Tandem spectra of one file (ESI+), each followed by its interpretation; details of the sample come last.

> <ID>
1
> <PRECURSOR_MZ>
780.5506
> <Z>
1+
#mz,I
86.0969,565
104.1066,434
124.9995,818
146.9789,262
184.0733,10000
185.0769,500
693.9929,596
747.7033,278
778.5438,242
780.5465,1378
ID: The ion is C42H80NNaO8P+. Likely class: Glycerophospholipids. Another ion of the same compound would help confirm this. (p = 0.96). RT 535 s.
Fragment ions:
- 86.0969 = C5H12N+
- 104.1066 = C5H14NO+

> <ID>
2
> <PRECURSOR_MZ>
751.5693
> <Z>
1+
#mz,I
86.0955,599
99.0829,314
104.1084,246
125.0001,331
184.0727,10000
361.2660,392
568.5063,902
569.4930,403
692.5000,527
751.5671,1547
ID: The ion is C41H81N2NaO6P+. Likely class: Sphingolipids. Another ion of the same compound would help confirm this. (p = 0.91). RT 589 s.
Fragment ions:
- 86.0955 = C5H12N+
- 692.5000 = C38H72NNaO6P+ (loss of C3H9N)
- 751.5671 = precursor

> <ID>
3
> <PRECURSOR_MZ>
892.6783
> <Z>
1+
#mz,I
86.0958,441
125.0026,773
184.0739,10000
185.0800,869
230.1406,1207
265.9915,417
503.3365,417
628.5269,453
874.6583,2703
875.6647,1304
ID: [M+H]+ of PC 44:5, C52H94NO8P (rule-based lipid annotation). RT 710 s.
Fragment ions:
- 86.0958 = C5H12N+

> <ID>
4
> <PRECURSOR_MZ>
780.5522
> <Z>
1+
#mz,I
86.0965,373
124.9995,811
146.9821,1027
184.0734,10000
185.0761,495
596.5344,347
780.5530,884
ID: The ion is C42H80NNaO8P+. Likely class: Glycerophospholipids. Another ion of the same compound would help confirm this. (p = 0.97). RT 880 s.
Fragment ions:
- 146.9821 = C2H5NaO4P+
- 780.5530 = precursor

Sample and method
Sample origin: Homo sapiens
Mass spectrometer: maXis 4G
Preparation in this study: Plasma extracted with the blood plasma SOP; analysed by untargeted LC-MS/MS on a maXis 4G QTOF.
Sample: clinical group: healthy; material: blood plasma
Study: Nobel twin study blood plasma
